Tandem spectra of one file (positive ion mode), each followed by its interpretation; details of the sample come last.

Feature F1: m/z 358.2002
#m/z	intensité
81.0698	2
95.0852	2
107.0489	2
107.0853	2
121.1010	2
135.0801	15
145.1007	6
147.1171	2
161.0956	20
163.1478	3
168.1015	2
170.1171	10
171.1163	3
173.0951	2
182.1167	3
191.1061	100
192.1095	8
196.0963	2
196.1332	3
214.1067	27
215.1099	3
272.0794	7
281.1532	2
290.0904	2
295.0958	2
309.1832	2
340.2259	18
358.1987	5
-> The ion is C21H28NO4+. It comes off at 376 s.
Peak assignments: 135.0801: C9H11O+; 145.1007: C11H13+; 161.0956: C11H13O+ (C10H15NO3 lost); 170.1171: C9H16NO2+ (C12H12O2 lost); 191.1061: C12H15O2+ (C9H13NO2 lost); 214.1067: C10H16NO4+ (C11H12 lost); 358.1987: precursor

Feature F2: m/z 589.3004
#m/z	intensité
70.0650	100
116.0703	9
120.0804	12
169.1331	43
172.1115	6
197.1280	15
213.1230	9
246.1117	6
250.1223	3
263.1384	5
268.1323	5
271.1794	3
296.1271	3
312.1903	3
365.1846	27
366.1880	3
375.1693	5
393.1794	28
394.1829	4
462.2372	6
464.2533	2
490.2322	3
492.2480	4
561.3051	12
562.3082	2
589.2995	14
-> Likely formula C33H40N4O6 ([M+H]+, ion C33H41N4O6+). Likely class: Peptidomimetics. It comes off at 371 s.
Ranked candidates for C33H40N4O6 [M+H]+: CC(C)C1NC(=O)C2CCCN2C(=O)C(Cc2ccccc2)NC(=O)C(Cc2ccccc2)OC(=O)C2CCCN2C1=O (in silico): 0.21; something else: 0.79
Peak assignments: 70.0650: C4H8N+; 116.0703: C5H10NO2+; 120.0804: C8H10N+; 169.1331: C9H17N2O+; 172.1115: C12H14N+; 197.1280: C10H17N2O2+; 213.1230: C10H17N2O3+; 246.1117: C14H16NO3+; 263.1384: C14H19N2O3+; 268.1323: C17H18NO2+; 365.1846: C22H25N2O3+; 375.1693: C23H23N2O3+; 393.1794: C23H25N2O4+ (C10H16N2O2 lost); 462.2372: C27H32N3O4+ (C6H9NO2 lost); 492.2480: C28H34N3O5+ (C5H7NO lost); 561.3051: C32H41N4O5+ (CO lost); 589.2995: precursor

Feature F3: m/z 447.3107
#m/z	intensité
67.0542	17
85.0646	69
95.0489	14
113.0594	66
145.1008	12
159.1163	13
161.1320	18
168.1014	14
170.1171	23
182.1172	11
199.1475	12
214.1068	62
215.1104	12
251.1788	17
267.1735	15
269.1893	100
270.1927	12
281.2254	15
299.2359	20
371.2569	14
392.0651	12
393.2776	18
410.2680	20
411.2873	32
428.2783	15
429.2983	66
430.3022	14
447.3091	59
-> The ion is C27H43O5+. It comes off at 368 s.
Peak assignments: 67.0542: C5H7+; 85.0646: C5H9O+; 95.0489: C6H7O+; 113.0594: C6H9O2+; 145.1008: C11H13+; 159.1163: C12H15+; 161.1320: C12H17+; 199.1475: C15H19+; 269.1893: C19H25O+ (C8H18O4 lost); 281.2254: C21H29+ (C6H14O5 lost); 299.2359: C21H31O+ (C6H12O4 lost); 371.2569: C24H35O3+ (C3H8O2 lost); 393.2776: C27H37O2+ (3 H2O lost); 411.2873: C27H39O3+ (2 H2O lost); 429.2983: C27H41O4+ (H2O lost); 447.3091: precursor

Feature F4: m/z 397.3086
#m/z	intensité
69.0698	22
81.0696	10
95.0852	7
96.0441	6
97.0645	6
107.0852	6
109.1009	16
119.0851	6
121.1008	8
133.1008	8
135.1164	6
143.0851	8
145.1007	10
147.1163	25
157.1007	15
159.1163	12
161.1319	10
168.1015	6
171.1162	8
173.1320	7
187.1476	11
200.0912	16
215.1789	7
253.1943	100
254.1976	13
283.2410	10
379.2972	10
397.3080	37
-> The ion is C27H41O2+. It comes off at 377 s.
Peak assignments: 69.0698: C5H9+; 81.0696: C6H9+; 95.0852: C7H11+; 97.0645: C6H9O+; 107.0852: C8H11+; 109.1009: C8H13+; 119.0851: C9H11+; 121.1008: C9H13+; 133.1008: C10H13+; 135.1164: C10H15+; 143.0851: C11H11+; 145.1007: C11H13+; 147.1163: C11H15+; 157.1007: C12H13+; 159.1163: C12H15+; 161.1319: C12H17+; 171.1162: C13H15+; 173.1320: C13H17+; 187.1476: C14H19+; 215.1789: C16H23+ (C11H18O2 lost); 253.1943: C19H25+ (C8H16O2 lost); 283.2410: C21H31+ (C6H10O2 lost); 379.2972: C27H39O+ (H2O lost); 397.3080: precursor

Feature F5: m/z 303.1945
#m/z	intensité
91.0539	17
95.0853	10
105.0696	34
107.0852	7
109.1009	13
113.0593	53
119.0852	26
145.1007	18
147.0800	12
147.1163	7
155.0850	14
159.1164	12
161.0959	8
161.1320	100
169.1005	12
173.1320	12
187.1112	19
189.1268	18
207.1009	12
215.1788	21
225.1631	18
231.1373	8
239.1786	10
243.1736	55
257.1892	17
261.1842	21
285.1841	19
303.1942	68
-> The ion is C19H27O3+. It comes off at 365 s.
Peak assignments: 91.0539: C7H7+; 95.0853: C7H11+; 105.0696: C8H9+ (C11H18O3 lost); 107.0852: C8H11+ (C11H16O3 lost); 109.1009: C8H13+ (C11H14O3 lost); 113.0593: C6H9O2+ (C13H18O lost); 119.0852: C9H11+ (C10H16O3 lost); 145.1007: C11H13+ (C8H14O3 lost); 147.0800: C10H11O+ (C9H16O2 lost); 147.1163: C11H15+ (C8H12O3 lost); 155.0850: C12H11+ (C7H16O3 lost); 159.1164: C12H15+ (C7H12O3 lost); 161.0959: C11H13O+ (C8H14O2 lost); 161.1320: C12H17+ (C7H10O3 lost); 169.1005: C13H13+ (C6H14O3 lost); 173.1320: C13H17+ (C6H10O3 lost); 187.1112: C13H15O+ (C6H12O2 lost); 189.1268: C13H17O+ (C6H10O2 lost); 207.1009: C12H15O3+ (C7H12 lost); 215.1788: C16H23+ (C3H4O3 lost); 225.1631: C17H21+ (C2H6O3 lost); 231.1373: C15H19O2+ (C4H8O lost); 239.1786: C18H23+ (CH2O2 + H2O lost); 243.1736: C17H23O+ (C2H4O2 lost); 257.1892: C18H25O+ (CH2O2 lost); 261.1842: C17H25O2+ (C2H2O lost); 285.1841: C19H25O2+ (H2O lost); 303.1942: precursor

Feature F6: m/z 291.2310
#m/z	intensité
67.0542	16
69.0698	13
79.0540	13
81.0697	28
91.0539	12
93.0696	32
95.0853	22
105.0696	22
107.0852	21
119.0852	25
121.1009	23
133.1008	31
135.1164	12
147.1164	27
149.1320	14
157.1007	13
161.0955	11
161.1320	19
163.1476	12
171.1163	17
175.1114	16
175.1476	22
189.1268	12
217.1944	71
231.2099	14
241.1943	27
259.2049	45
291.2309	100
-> The ion is C19H31O2+. It comes off at 367 s.
Peak assignments: 67.0542: C5H7+; 69.0698: C5H9+; 79.0540: C6H7+; 81.0697: C6H9+; 91.0539: C7H7+; 93.0696: C7H9+ (C12H22O2 lost); 95.0853: C7H11+ (C12H20O2 lost); 105.0696: C8H9+ (C11H22O2 lost); 107.0852: C8H11+ (C11H20O2 lost); 119.0852: C9H11+ (C10H20O2 lost); 121.1009: C9H13+ (C10H18O2 lost); 133.1008: C10H13+ (C9H18O2 lost); 135.1164: C10H15+ (C9H16O2 lost); 147.1164: C11H15+ (C8H16O2 lost); 149.1320: C11H17+ (C8H14O2 lost); 157.1007: C12H13+ (C7H18O2 lost); 161.0955: C11H13O+ (C8H18O lost); 161.1320: C12H17+ (C7H14O2 lost); 163.1476: C12H19+ (C7H12O2 lost); 175.1114: C12H15O+ (C7H16O lost); 175.1476: C13H19+ (C6H12O2 lost); 189.1268: C13H17O+ (C6H14O lost); 217.1944: C16H25+ (C3H6O2 lost); 231.2099: C17H27+ (C2H4O2 lost); 241.1943: C18H25+ (CH6O2 lost); 259.2049: C18H27O+ (CH4O lost); 291.2309: precursor

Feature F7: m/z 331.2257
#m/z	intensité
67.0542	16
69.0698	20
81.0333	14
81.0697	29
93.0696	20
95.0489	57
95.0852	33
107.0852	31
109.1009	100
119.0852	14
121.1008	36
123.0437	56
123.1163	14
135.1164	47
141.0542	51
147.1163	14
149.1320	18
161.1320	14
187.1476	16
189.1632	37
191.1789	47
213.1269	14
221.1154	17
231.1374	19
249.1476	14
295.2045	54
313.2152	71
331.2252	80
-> Likely formula C21H30O3 ([M+H]+, ion C21H31O3+). Likely class: Prenol lipids. It comes off at 369 s.
Peak assignments: 67.0542: C5H7+; 69.0698: C5H9+; 81.0333: C5H5O+; 81.0697: C6H9+; 93.0696: C7H9+; 95.0489: C6H7O+; 95.0852: C7H11+; 107.0852: C8H11+; 109.1009: C8H13+; 119.0852: C9H11+; 121.1008: C9H13+; 123.0437: C7H7O2+; 123.1163: C9H15+; 135.1164: C10H15+ (C11H16O3 lost); 141.0542: C7H9O3+ (C14H22 lost); 147.1163: C11H15+ (C10H16O3 lost); 149.1320: C11H17+ (C10H14O3 lost); 161.1320: C12H17+ (C9H14O3 lost); 187.1476: C14H19+ (C7H12O3 lost); 189.1632: C14H21+ (C7H10O3 lost); 191.1789: C14H23+ (C7H8O3 lost); 213.1269: C15H17O+ (C6H14O2 lost); 231.1374: C15H19O2+ (C6H12O lost); 249.1476: C15H21O3+ (C6H10 lost); 295.2045: C21H27O+ (2 H2O lost); 313.2152: C21H29O2+ (H2O lost); 331.2252: precursor

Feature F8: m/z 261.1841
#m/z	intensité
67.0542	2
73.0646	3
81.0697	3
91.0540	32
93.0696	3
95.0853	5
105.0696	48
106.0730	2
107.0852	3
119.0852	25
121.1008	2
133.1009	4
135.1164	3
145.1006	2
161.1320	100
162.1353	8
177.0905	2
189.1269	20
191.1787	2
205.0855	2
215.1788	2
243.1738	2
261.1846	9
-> The ion is C17H25O2+. Likely class: Prenol lipids. Possibly an in-source product of F5. It comes off at 369 s.
Peak assignments: 91.0540: C7H7+ (C10H18O2 lost); 95.0853: C7H11+ (C10H14O2 lost); 105.0696: C8H9+ (C9H16O2 lost); 119.0852: C9H11+ (C8H14O2 lost); 133.1009: C10H13+ (C7H12O2 lost); 161.1320: C12H17+ (C5H8O2 lost); 189.1269: C13H17O+ (C4H8O lost); 261.1846: precursor

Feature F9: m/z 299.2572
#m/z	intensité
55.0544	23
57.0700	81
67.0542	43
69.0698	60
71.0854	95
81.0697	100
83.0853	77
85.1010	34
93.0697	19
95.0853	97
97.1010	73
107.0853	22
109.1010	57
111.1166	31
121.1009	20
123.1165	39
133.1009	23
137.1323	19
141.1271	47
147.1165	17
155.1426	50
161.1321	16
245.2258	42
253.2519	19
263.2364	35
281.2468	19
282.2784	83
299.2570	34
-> The ion is C18H35O3+. It comes off at 370 s.
Peak assignments: 55.0544: C4H7+; 57.0700: C4H9+; 67.0542: C5H7+; 69.0698: C5H9+; 71.0854: C5H11+; 81.0697: C6H9+; 83.0853: C6H11+; 85.1010: C6H13+; 93.0697: C7H9+; 95.0853: C7H11+; 97.1010: C7H13+; 107.0853: C8H11+ (C10H24O3 lost); 109.1010: C8H13+ (C10H22O3 lost); 111.1166: C8H15+ (C10H20O3 lost); 121.1009: C9H13+ (C9H22O3 lost); 123.1165: C9H15+ (C9H20O3 lost); 133.1009: C10H13+ (C8H22O3 lost); 137.1323: C10H17+ (C8H18O3 lost); 141.1271: C9H17O+ (C9H18O2 lost); 147.1165: C11H15+ (C7H20O3 lost); 155.1426: C10H19O+ (C8H16O2 lost); 161.1321: C12H17+ (C6H18O3 lost); 245.2258: C18H29+ (3 H2O lost); 253.2519: C17H33O+ (CH2O2 lost); 263.2364: C18H31O+ (2 H2O lost); 281.2468: C18H33O2+ (H2O lost); 299.2570: precursor

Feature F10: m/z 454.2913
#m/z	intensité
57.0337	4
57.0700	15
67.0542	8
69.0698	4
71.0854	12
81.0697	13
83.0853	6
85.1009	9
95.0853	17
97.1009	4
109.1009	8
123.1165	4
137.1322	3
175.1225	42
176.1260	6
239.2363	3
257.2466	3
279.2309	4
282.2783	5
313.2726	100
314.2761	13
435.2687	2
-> lysophosphatidylethanolamine; LPE 16:0; C21H44NO7P; [M+H]+. The spectrum gives chain length, not branching or attachment site. It comes off at 376 s.
Peak assignments: 57.0337: C3H5O+; 57.0700: C4H9+; 67.0542: C5H7+; 69.0698: C5H9+; 71.0854: C5H11+; 81.0697: C6H9+; 83.0853: C6H11+; 85.1009: C6H13+; 95.0853: C7H11+; 109.1009: C8H13+; 123.1165: C9H15+; 282.2783: C18H36NO+ (C3H9O6P lost); 313.2726: C19H37O3+ (C2H8NO4P lost)

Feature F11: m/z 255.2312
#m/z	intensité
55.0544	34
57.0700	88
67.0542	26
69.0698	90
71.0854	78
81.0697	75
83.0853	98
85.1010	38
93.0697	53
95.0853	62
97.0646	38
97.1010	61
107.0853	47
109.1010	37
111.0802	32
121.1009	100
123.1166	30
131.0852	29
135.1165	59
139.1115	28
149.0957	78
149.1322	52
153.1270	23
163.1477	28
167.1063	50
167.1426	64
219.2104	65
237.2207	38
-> The ion is C16H31O2+. It comes off at 379 s.
Peak assignments: 55.0544: C4H7+; 57.0700: C4H9+ (C12H22O2 lost); 67.0542: C5H7+ (C11H24O2 lost); 69.0698: C5H9+ (C11H22O2 lost); 71.0854: C5H11+ (C11H20O2 lost); 81.0697: C6H9+ (C10H22O2 lost); 83.0853: C6H11+ (C10H20O2 lost); 85.1010: C6H13+ (C10H18O2 lost); 93.0697: C7H9+ (C9H22O2 lost); 95.0853: C7H11+ (C9H20O2 lost); 97.0646: C6H9O+ (C10H22O lost); 97.1010: C7H13+ (C9H18O2 lost); 107.0853: C8H11+ (C8H20O2 lost); 109.1010: C8H13+ (C8H18O2 lost); 111.0802: C7H11O+ (C9H20O lost); 121.1009: C9H13+ (C7H18O2 lost); 123.1166: C9H15+ (C7H16O2 lost); 135.1165: C10H15+ (C6H16O2 lost); 139.1115: C9H15O+ (C7H16O lost); 153.1270: C10H17O+ (C6H14O lost); 167.1426: C11H19O+ (C5H12O lost); 219.2104: C16H27+ (2 H2O lost); 237.2207: C16H29O+ (H2O lost)

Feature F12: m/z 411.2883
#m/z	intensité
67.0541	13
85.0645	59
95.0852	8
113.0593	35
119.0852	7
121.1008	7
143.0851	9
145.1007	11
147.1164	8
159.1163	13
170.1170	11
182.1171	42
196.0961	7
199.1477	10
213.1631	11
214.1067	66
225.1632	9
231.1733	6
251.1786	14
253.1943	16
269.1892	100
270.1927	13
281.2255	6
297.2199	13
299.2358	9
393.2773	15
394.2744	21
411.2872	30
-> The ion is C27H39O3+. It comes off at 367 s.
Peak assignments: 67.0541: C5H7+; 85.0645: C5H9O+; 95.0852: C7H11+; 113.0593: C6H9O2+; 119.0852: C9H11+; 121.1008: C9H13+; 143.0851: C11H11+; 145.1007: C11H13+; 147.1164: C11H15+; 159.1163: C12H15+; 199.1477: C15H19+; 213.1631: C16H21+ (C11H18O3 lost); 225.1632: C17H21+ (C10H18O3 lost); 231.1733: C16H23O+ (C11H16O2 lost); 251.1786: C19H23+ (C8H16O3 lost); 253.1943: C19H25+ (C8H14O3 lost); 269.1892: C19H25O+ (C8H14O2 lost); 281.2255: C21H29+ (C6H10O3 lost); 297.2199: C21H29O+ (C6H10O2 lost); 299.2358: C21H31O+ (C6H8O2 lost); 393.2773: C27H37O2+ (H2O lost); 411.2872: precursor

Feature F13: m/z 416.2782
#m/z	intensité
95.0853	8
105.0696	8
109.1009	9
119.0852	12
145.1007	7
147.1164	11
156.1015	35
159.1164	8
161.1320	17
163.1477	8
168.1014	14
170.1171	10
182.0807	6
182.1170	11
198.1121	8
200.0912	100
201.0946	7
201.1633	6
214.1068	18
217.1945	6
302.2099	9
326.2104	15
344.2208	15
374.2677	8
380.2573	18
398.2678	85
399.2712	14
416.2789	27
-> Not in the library, but it fragments like a known compound (CCC(C)c1c(O)c(C(=O)C2C3C(C)CC(C)CC3C=CC2C2(C)OC2C)c(O)n1C) offset by -14.0157 = -CH2. (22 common, 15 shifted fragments) That gives C25H37NO4 ([M+H]+). Most simply one CH2 fewer (demethylated form or lower homolog), position undetermined. The scaffold is a hypothesis. It comes off at 381 s.
Peak assignments: 95.0853: C7H11+; 105.0696: C8H9+; 109.1009: C8H13+; 119.0852: C9H11+; 145.1007: C11H13+; 147.1164: C11H15+; 156.1015: C8H14NO2+; 159.1164: C12H15+; 161.1320: C12H17+; 163.1477: C12H19+; 168.1014: C9H14NO2+; 170.1171: C9H16NO2+; 182.0807: C9H12NO3+; 182.1170: C10H16NO2+; 200.0912: C9H14NO4+; 201.1633: C15H21+; 214.1068: C10H16NO4+; 217.1945: C16H25+ (C9H13NO4 lost); 302.2099: C19H28NO2+ (C6H10O2 lost); 326.2104: C21H28NO2+ (C4H10O2 lost); 344.2208: C21H30NO3+ (C4H8O lost); 374.2677: C23H36NO3+ (C2H2O lost); 380.2573: C25H34NO2+ (2 H2O lost); 398.2678: C25H36NO3+ (H2O lost); 416.2789: precursor

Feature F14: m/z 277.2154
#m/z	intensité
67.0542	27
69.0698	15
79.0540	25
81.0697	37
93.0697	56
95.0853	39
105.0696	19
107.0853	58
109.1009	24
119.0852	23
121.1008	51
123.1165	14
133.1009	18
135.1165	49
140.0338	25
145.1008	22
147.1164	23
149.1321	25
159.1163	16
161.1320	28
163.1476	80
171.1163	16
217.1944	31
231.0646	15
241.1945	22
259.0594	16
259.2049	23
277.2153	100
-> The ion is C18H29O2+. It comes off at 376 s.
Peak assignments: 67.0542: C5H7+; 69.0698: C5H9+; 79.0540: C6H7+ (C12H22O2 lost); 81.0697: C6H9+ (C12H20O2 lost); 93.0697: C7H9+ (C11H20O2 lost); 95.0853: C7H11+ (C11H18O2 lost); 105.0696: C8H9+ (C10H20O2 lost); 107.0853: C8H11+ (C10H18O2 lost); 109.1009: C8H13+ (C10H16O2 lost); 119.0852: C9H11+ (C9H18O2 lost); 121.1008: C9H13+ (C9H16O2 lost); 123.1165: C9H15+ (C9H14O2 lost); 133.1009: C10H13+ (C8H16O2 lost); 135.1165: C10H15+ (C8H14O2 lost); 145.1008: C11H13+ (C7H16O2 lost); 147.1164: C11H15+ (C7H14O2 lost); 149.1321: C11H17+ (C7H12O2 lost); 159.1163: C12H15+ (C6H14O2 lost); 161.1320: C12H17+ (C6H12O2 lost); 163.1476: C12H19+ (C6H10O2 lost); 217.1944: C16H25+ (C2H4O2 lost); 241.1945: C18H25+ (2 H2O lost); 259.2049: C18H27O+ (H2O lost); 277.2153: precursor

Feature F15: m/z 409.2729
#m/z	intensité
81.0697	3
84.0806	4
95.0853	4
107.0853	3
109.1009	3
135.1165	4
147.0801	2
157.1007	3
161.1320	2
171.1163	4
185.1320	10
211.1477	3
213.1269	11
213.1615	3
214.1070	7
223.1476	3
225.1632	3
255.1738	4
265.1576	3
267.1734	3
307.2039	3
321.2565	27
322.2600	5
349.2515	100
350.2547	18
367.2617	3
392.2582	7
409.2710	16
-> The ion is C27H37O3+. It comes off at 376 s.
Peak assignments: 95.0853: C7H11+; 135.1165: C10H15+; 185.1320: C14H17+; 213.1269: C15H17O+ (C12H20O2 lost); 255.1738: C18H23O+ (C9H14O2 lost); 321.2565: C24H33+ (C3H4O3 lost); 349.2515: C25H33O+ (C2H4O2 lost); 409.2710: precursor

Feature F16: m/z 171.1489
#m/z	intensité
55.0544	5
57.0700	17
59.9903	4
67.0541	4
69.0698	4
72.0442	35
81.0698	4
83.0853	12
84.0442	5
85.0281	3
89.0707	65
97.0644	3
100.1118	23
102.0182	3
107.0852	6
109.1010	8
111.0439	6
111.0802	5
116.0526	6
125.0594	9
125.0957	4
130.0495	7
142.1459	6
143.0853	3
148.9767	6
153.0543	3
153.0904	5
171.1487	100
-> Likely formula C9H18N2O ([M+H]+, ion C9H19N2O+). It comes off at 380 s.
Ranked candidates for C9H18N2O [M+H]+: 3-Cyclohexyl-1,1-dimethylurea, CN(C)C(=O)NC1CCCCC1: 0.16; 1-Cyclohexyl-3-ethylurea, CCNC(=O)NC1CCCCC1: 0.04; something else: 0.80
Peak assignments: 55.0544: C4H7+ (C5H12N2O lost); 57.0700: C4H9+ (C5H10N2O lost); 67.0541: C5H7+ (C4H12N2O lost); 69.0698: C5H9+ (C4H10N2O lost); 72.0442: C3H6NO+ (C6H13N lost); 81.0698: C6H9+ (C3H10N2O lost); 83.0853: C6H11+ (C3H8N2O lost); 84.0442: C4H6NO+ (C5H13N lost); 89.0707: C3H9N2O+ (C6H10 lost); 97.0644: C6H9O+ (C3H10N2 lost); 100.1118: C6H14N+ (C3H5NO lost); 107.0852: C8H11+ (CH8N2O lost); 109.1010: C8H13+ (CH6N2O lost); 111.0802: C7H11O+ (C2H8N2 lost); 125.0957: C8H13O+ (CH6N2 lost); 171.1487: precursor

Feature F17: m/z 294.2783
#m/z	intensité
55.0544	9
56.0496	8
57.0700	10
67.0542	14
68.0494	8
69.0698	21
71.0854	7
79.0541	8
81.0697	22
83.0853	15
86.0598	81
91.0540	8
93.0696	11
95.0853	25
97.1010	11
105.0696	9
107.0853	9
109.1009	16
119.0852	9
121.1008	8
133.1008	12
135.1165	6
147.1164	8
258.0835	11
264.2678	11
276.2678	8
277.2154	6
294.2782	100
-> The ion is C19H36NO+. It comes off at 368 s.
Peak assignments: 55.0544: C4H7+; 56.0496: C3H6N+; 57.0700: C4H9+; 67.0542: C5H7+; 68.0494: C4H6N+; 69.0698: C5H9+; 71.0854: C5H11+; 79.0541: C6H7+; 81.0697: C6H9+; 83.0853: C6H11+; 86.0598: C4H8NO+; 91.0540: C7H7+; 93.0696: C7H9+; 95.0853: C7H11+ (C12H25NO lost); 97.1010: C7H13+ (C12H23NO lost); 105.0696: C8H9+ (C11H27NO lost); 107.0853: C8H11+ (C11H25NO lost); 109.1009: C8H13+ (C11H23NO lost); 119.0852: C9H11+ (C10H25NO lost); 121.1008: C9H13+ (C10H23NO lost); 133.1008: C10H13+ (C9H23NO lost); 135.1165: C10H15+ (C9H21NO lost); 147.1164: C11H15+ (C8H21NO lost); 264.2678: C18H34N+ (CH2O lost); 276.2678: C19H34N+ (H2O lost); 294.2782: precursor

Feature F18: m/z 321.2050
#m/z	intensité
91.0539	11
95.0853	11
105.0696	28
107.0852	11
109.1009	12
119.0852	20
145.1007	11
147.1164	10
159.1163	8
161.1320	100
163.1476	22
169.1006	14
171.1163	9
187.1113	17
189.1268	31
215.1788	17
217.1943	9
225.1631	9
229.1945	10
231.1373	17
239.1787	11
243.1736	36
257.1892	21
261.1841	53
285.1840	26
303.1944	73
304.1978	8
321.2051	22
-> The ion is C19H29O4+. It comes off at 367 s.
Peak assignments: 91.0539: C7H7+; 95.0853: C7H11+; 105.0696: C8H9+; 107.0852: C8H11+; 109.1009: C8H13+; 119.0852: C9H11+; 145.1007: C11H13+ (C8H16O4 lost); 147.1164: C11H15+ (C8H14O4 lost); 159.1163: C12H15+ (C7H14O4 lost); 161.1320: C12H17+ (C7H12O4 lost); 163.1476: C12H19+ (C7H10O4 lost); 169.1006: C13H13+ (C6H16O4 lost); 171.1163: C13H15+ (C6H14O4 lost); 187.1113: C13H15O+ (C6H14O3 lost); 189.1268: C13H17O+ (C6H12O3 lost); 215.1788: C16H23+ (C3H6O4 lost); 217.1943: C16H25+ (C3H4O4 lost); 225.1631: C17H21+ (C2H8O4 lost); 229.1945: C17H25+ (C2H4O4 lost); 231.1373: C15H19O2+ (C4H10O2 lost); 239.1787: C18H23+ (CH6O4 lost); 243.1736: C17H23O+ (C2H6O3 lost); 257.1892: C18H25O+ (CH2O2 + H2O lost); 261.1841: C17H25O2+ (C2H4O2 lost); 285.1840: C19H25O2+ (2 H2O lost); 303.1944: C19H27O3+ (H2O lost); 321.2051: precursor

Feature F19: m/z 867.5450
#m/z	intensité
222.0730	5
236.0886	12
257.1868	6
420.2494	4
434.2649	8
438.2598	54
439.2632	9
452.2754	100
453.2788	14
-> Not annotated. It comes off at 368 s.

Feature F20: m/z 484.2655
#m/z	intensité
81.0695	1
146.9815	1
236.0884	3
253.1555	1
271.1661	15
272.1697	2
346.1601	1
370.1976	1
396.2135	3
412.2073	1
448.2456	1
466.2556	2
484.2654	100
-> Likely formula C26H39NO6 ([M+Na]+, ion C26H39NNaO6+). It comes off at 370 s.
Peak assignments: 236.0884: C10H15NNaO4+; 253.1555: C16H22NaO+; 271.1661: C16H24NaO2+; 370.1976: C20H29NNaO4+ (C6H10O2 lost); 396.2135: C22H31NNaO4+ (C4H8O2 lost); 412.2073: C22H31NNaO5+ (C4H8O lost); 466.2556: C26H37NNaO5+ (H2O lost); 484.2654: precursor

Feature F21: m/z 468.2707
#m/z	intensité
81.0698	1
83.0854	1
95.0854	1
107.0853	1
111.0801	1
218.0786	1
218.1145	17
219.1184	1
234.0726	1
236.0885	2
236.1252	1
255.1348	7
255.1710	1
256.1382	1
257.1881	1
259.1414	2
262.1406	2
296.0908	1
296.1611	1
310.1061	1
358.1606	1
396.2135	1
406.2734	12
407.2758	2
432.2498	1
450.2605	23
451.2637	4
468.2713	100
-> Likely formula C26H39NO5 ([M+Na]+, ion C26H39NNaO5+). It comes off at 378 s.
Peak assignments: 111.0801: C7H11O+; 218.0786: C10H13NNaO3+; 218.1145: C11H17NNaO2+; 234.0726: C10H13NNaO4+; 236.0885: C10H15NNaO4+; 255.1348: C15H20NaO2+; 262.1406: C13H21NNaO3+; 296.1611: C17H23NNaO2+ (C9H16O3 lost); 450.2605: C26H37NNaO4+ (H2O lost); 468.2713: precursor

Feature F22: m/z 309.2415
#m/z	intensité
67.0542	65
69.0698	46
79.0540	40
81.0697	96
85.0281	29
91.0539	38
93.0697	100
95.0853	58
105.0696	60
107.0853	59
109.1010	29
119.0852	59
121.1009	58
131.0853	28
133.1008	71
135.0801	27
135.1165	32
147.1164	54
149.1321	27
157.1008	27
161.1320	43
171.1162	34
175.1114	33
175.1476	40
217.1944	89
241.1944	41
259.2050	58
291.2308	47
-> The ion is C19H33O3+. It comes off at 367 s.
Peak assignments: 67.0542: C5H7+; 69.0698: C5H9+; 79.0540: C6H7+; 81.0697: C6H9+; 85.0281: C4H5O2+; 91.0539: C7H7+; 93.0697: C7H9+; 95.0853: C7H11+; 105.0696: C8H9+; 107.0853: C8H11+; 109.1010: C8H13+; 119.0852: C9H11+ (C10H22O3 lost); 121.1009: C9H13+ (C10H20O3 lost); 131.0853: C10H11+ (C9H22O3 lost); 133.1008: C10H13+ (C9H20O3 lost); 135.0801: C9H11O+ (C10H22O2 lost); 135.1165: C10H15+ (C9H18O3 lost); 147.1164: C11H15+ (C8H18O3 lost); 149.1321: C11H17+ (C8H16O3 lost); 157.1008: C12H13+ (C7H20O3 lost); 161.1320: C12H17+ (C7H16O3 lost); 175.1476: C13H19+ (C6H14O3 lost); 217.1944: C16H25+ (C3H8O3 lost); 241.1944: C18H25+ (CH8O3 lost); 259.2050: C18H27O+ (CH6O2 lost); 291.2308: C19H31O2+ (H2O lost)

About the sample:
Source: Alternaria
Instrument: Q Exactive
Preparation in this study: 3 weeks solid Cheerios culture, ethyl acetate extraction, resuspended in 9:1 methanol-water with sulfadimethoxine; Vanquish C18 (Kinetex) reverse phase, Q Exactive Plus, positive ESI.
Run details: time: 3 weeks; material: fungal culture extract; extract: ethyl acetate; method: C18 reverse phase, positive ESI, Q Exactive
Project: Chemical and Genetic Fungal Diversity
Accession: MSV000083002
